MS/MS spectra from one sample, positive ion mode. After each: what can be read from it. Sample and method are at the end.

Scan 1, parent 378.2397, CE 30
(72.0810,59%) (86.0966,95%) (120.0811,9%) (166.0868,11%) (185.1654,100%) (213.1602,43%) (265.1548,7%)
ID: Ion C20H32N3O4+, likely [M+H]+ of C20H31N3O4; structure open. Likely class: Polypeptides. Confidence 1.00. It comes off at 366 s.
Structure candidates for C20H31N3O4 [M+H]+, most likely first: 0.44 Ile-Val-Phe, CCC(C)C(N)C(=O)NC(C(=O)NC(Cc1ccccc1)C(=O)O)C(C)C; 0.04 Leu-Val-Phe, CC(C)CC(N)C(=O)NC(C(=O)NC(Cc1ccccc1)C(=O)O)C(C)C; 0.03 Val-Ile-Phe, CCC(C)C(NC(=O)C(N)C(C)C)C(=O)NC(Cc1ccccc1)C(=O)O; 0.49 not listed
Fragment ions: 72.0810 = C4H10N+; 86.0966 = C5H12N+; 120.0811 = C8H10N+; 166.0868 = C9H12NO2+; 185.1654 = C10H21N2O+ (C10H11NO3 lost); 213.1602 = C11H21N2O2+ (C9H11NO2 lost); 265.1548 = C14H21N2O3+ (C6H11NO lost)

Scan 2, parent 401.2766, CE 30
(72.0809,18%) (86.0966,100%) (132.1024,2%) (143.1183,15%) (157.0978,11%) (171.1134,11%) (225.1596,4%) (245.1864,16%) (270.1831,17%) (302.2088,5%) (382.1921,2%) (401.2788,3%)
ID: Ion C19H37N4O5+, likely [M+H]+ of C19H36N4O5; structure open. Likely class: Polypeptides. Confidence 0.95. It comes off at 365 s.
Fragment ions: 72.0809 = C4H10N+; 86.0966 = C5H12N+; 143.1183 = C7H15N2O+; 157.0978 = C7H13N2O2+; 171.1134 = C8H15N2O2+; 225.1596 = C12H21N2O2+ (C7H16N2O3 lost); 245.1864 = C12H25N2O3+ (C7H12N2O2 lost); 302.2088 = C14H28N3O4+ (C5H9NO lost); 401.2788 = C19H37N4O5+ precursor

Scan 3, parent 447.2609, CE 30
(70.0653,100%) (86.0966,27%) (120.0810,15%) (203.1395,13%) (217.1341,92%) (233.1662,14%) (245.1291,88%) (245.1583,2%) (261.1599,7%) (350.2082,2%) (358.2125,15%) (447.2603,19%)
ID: Ion C23H35N4O5+, likely [M+H]+ of C23H34N4O5; structure open. Likely class: Polypeptides. Confidence 0.96. It comes off at 384 s.
Structure candidates for C23H34N4O5 [M+H]+, most likely first: 0.15 CC(C)CC(NC(=O)C1CCCN1C(=O)C(N)Cc1ccccc1)C(=O)NC(C)C(=O)O (in silico); 0.05 CCC(C)C(NC(=O)C1CCCN1C(=O)C(N)Cc1ccccc1)C(=O)NC(C)C(=O)O (in silico); 0.80 not listed
Fragment ions: 70.0653 = C4H8N+; 86.0966 = C5H12N+; 120.0810 = C8H10N+; 203.1395 = C9H19N2O3+; 217.1341 = C13H17N2O+; 233.1662 = C14H21N2O+; 245.1291 = C14H17N2O2+; 261.1599 = C15H21N2O2+ (C8H14N2O3 lost); 358.2125 = C20H28N3O3+ (C3H7NO2 lost); 447.2603 = C23H35N4O5+ precursor

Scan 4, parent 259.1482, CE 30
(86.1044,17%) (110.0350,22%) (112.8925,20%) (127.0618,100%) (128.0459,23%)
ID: No annotation. It comes off at 352 s.

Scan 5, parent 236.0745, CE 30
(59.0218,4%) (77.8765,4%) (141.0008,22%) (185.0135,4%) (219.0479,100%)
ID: Composition C12H14NO2S+; not identified further. Confidence 0.92. It comes off at 371 s.
Fragment ions: 141.0008 = C6H5O2S+ (C6H9N lost); 219.0479 = C12H11O2S+ (NH3 lost)

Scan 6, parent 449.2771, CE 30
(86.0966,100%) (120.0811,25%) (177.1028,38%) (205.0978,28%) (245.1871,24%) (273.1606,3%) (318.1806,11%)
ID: Ion C23H37N4O5+, likely [M+H]+ of C23H36N4O5; structure open. Confidence 0.99. It comes off at 358 s.
Fragment ions: 86.0966 = C5H12N+; 120.0811 = C8H10N+; 177.1028 = C10H13N2O+; 205.0978 = C11H13N2O2+; 245.1871 = C12H25N2O3+

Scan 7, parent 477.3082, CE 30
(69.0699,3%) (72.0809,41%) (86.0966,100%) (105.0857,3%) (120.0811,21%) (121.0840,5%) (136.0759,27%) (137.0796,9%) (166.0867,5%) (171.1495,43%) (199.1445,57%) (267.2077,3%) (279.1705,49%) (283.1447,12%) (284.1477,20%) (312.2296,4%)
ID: Ion C25H41N4O5+, likely [M+H]+ of C25H40N4O5; structure open. Likely class: Polypeptides. Confidence 0.97. It comes off at 364 s.
Structure candidates for C25H40N4O5 [M+H]+, most likely first: 0.17 CC(C)CC(NC(=O)C(NC(=O)C(N)C(C)C)C(C)C)C(=O)NC(Cc1ccccc1)C(=O)O (in silico); 0.83 not listed
Fragment ions: 72.0809 = C4H10N+; 86.0966 = C5H12N+; 120.0811 = C8H10N+; 136.0759 = C8H10NO+; 166.0867 = C9H12NO2+; 171.1495 = C9H19N2O+; 199.1445 = C10H19N2O2+; 279.1705 = C15H23N2O3+ (C10H18N2O2 lost); 284.1477 = C12H20N4O4+•; 312.2296 = C16H30N3O3+ (C9H11NO2 lost)

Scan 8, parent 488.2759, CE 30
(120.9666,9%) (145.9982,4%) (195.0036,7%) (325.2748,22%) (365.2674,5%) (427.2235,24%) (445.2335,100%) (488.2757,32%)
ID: Ion C22H44NNaO7P+, likely [M+Na]+ of C22H44NO7P; structure open. Likely class: Glycerophospholipids. Confidence 0.99. It comes off at 352 s.
Fragment ions: 195.0036 = C3H9NaO6P+; 325.2748 = C20H37O3+ (C2H7NNaO4P lost); 365.2674 = C20H38NaO4+ (C2H6NO3P lost); 427.2235 = C20H37NaO6P+ (C2H7NO lost); 445.2335 = C20H39NaO7P+ (C2H5N lost); 488.2757 = C22H44NNaO7P+ precursor

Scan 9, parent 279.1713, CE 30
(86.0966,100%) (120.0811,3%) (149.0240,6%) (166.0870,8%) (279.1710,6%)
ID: Ion C15H23N2O3+, likely [M+H]+ of C15H22N2O3; structure open. Likely class: Carboxylic acids and derivatives. Confidence 1.00. It comes off at 381 s.
Structure candidates for C15H22N2O3 [M+H]+, most likely first: 0.17 H-Ile-Phe, CCC(C)C(N)C(=O)NC(Cc1ccccc1)C(=O)O; 0.06 H-Leu-Phe-OH, CC(C)CC(N)C(=O)NC(Cc1ccccc1)C(=O)O; 0.77 not listed
Fragment ions: 86.0966 = C5H12N+ (C10H11NO3 lost); 149.0240 = C8H5O3+ (C7H18N2 lost); 166.0870 = C9H12NO2+ (C6H11NO lost); 279.1710 = C15H23N2O3+ precursor

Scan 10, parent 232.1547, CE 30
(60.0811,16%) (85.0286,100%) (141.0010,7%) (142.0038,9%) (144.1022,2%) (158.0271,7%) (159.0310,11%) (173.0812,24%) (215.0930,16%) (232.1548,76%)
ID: Composition C11H22NO4+; not identified further. Confidence 1.00. It comes off at 351 s.
Fragment ions: 60.0811 = C3H10N+ (C8H12O4 lost); 85.0286 = C4H5O2+ (C7H17NO2 lost); 173.0812 = C8H13O4+ (C3H9N lost); 232.1548 = C11H22NO4+ precursor

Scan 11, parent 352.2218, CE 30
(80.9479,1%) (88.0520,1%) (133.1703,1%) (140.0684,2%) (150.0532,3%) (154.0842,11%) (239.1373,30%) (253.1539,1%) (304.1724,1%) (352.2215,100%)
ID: Ion C16H31N3NaO4+, likely [M+Na]+ of C16H31N3O4; structure open. Confidence 0.97. It comes off at 380 s.
Fragment ions: 140.0684 = C5H11NNaO2+; 150.0532 = C6H9NNaO2+; 154.0842 = C6H13NNaO2+ (C10H18N2O2 lost); 239.1373 = C10H20N2NaO3+ (C6H11NO lost); 352.2215 = C16H31N3NaO4+ precursor

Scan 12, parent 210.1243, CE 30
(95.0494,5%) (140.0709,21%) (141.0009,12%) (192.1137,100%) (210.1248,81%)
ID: Composition C10H16N3O2+; not identified further. Confidence 0.94. It comes off at 349 s.
Fragment ions: 95.0494 = C6H7O+ (C4H9N3O lost); 140.0709 = C7H10NO2+ (C3H6N2 lost); 192.1137 = C10H14N3O+ (H2O lost); 210.1248 = C10H16N3O2+ precursor

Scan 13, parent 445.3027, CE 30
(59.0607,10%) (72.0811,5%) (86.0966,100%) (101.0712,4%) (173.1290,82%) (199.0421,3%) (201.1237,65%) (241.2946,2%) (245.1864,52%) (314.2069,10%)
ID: Ion C21H41N4O6+, likely [M+H]+ of C21H40N4O6; structure open. Confidence 0.99. It comes off at 384 s.
Fragment ions: 59.0607 = C2H7N2+; 72.0811 = C4H10N+; 86.0966 = C5H12N+; 173.1290 = C8H17N2O2+; 201.1237 = C9H17N2O3+; 245.1864 = C12H25N2O3+

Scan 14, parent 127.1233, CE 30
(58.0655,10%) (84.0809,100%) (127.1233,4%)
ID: Composition C7H15N2+; not identified further. Confidence 1.00. It comes off at 352 s.
Fragment ions: 58.0655 = C3H8N+ (C4H7N lost); 84.0809 = C5H10N+ (C2H5N lost); 127.1233 = C7H15N2+ precursor

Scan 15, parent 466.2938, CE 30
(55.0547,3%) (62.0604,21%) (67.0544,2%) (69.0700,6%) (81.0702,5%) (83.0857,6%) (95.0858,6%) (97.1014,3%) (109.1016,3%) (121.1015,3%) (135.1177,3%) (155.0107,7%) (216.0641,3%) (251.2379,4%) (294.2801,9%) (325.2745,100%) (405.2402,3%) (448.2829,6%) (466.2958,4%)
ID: Lipid: LPE 17:1 (C22H44NO7P, [M+H]+). It comes off at 351 s.
Fragment ions: 62.0604 = C2H8NO+; 69.0700 = C5H9+; 81.0702 = C6H9+; 83.0857 = C6H11+; 95.0858 = C7H11+; 155.0107 = C3H8O5P+; 294.2801 = C19H36NO+ (C3H9O6P lost); 325.2745 = C20H37O3+ (C2H8NO4P lost); 448.2829 = C22H43NO6P+ (H2O lost); 466.2958 = C22H45NO7P+ precursor

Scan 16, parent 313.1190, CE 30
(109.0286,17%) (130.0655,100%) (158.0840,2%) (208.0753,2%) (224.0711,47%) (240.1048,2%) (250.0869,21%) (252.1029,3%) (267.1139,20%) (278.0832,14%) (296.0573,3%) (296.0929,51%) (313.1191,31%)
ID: Level 3: related to the [M+H]+ ion of a known compound, O=C(O)C(Cc1c[nH]c2ccccc12)NCc1ccco1, with +CO (+27.9949 Da). Ion C17H17N2O4+, neutral C17H16N2O4. The scaffold is a hypothesis. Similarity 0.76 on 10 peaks. It comes off at 378 s.
Fragment ions: 109.0286 = C6H5O2+; 130.0655 = C9H8N+ (C8H9NO4 lost); 208.0753 = C14H10NO+ (C3H7NO3 lost); 224.0711 = C14H10NO2+ (C3H7NO2 lost); 250.0869 = C16H12NO2+ (CH5NO2 lost); 252.1029 = C16H14NO2+ (CH3NO2 lost); 267.1139 = C16H15N2O2+ (CH2O2 lost); 296.0929 = C17H14NO4+ (NH3 lost); 313.1191 = C17H17N2O4+ precursor

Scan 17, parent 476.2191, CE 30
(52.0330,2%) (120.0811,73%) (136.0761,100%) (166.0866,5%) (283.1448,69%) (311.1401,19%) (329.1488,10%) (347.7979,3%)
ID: Ion C27H30N3O5+, likely [M+H]+ of C27H29N3O5; structure open. Confidence 0.99. It comes off at 364 s.
Structure candidates for C27H29N3O5 [M+H]+, most likely first: 0.49 Phe-Tyr-Phe, NC(Cc1ccccc1)C(=O)NC(Cc1ccc(O)cc1)C(=O)NC(Cc1ccccc1)C(=O)O; 0.13 Tyr-Phe-Phe, NC(Cc1ccc(O)cc1)C(=O)NC(Cc1ccccc1)C(=O)NC(Cc1ccccc1)C(=O)O; 0.11 Phe-Phe-Tyr, NC(Cc1ccccc1)C(=O)NC(Cc1ccccc1)C(=O)NC(Cc1ccc(O)cc1)C(=O)O; 0.27 not listed
Fragment ions: 120.0811 = C8H10N+; 136.0761 = C8H10NO+; 166.0866 = C9H12NO2+; 283.1448 = C17H19N2O2+ (C10H11NO3 lost); 311.1401 = C18H19N2O3+ (C9H11NO2 lost)

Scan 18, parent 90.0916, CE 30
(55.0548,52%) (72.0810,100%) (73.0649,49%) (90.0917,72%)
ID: Composition C4H12NO+; not identified further. Confidence 1.00. It comes off at 378 s.
Structure candidates for C4H11NO [M+H]+, most likely first: 0.12 4-Amino-1-butanol, NCCCCO; 0.88 not listed
Fragment ions: 55.0548 = C4H7+ (H2O + NH3 lost); 72.0810 = C4H10N+ (H2O lost); 73.0649 = C4H9O+ (NH3 lost); 90.0917 = C4H12NO+ precursor

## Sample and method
Organism: Homo sapiens
Acquired on: Thermo Q Exactive Plus Orbitrap
Sample metadata: time: time point 2; method: HILIC, positive mode; material: jejunum lumen supernatant; factor: Time point 2
Dataset: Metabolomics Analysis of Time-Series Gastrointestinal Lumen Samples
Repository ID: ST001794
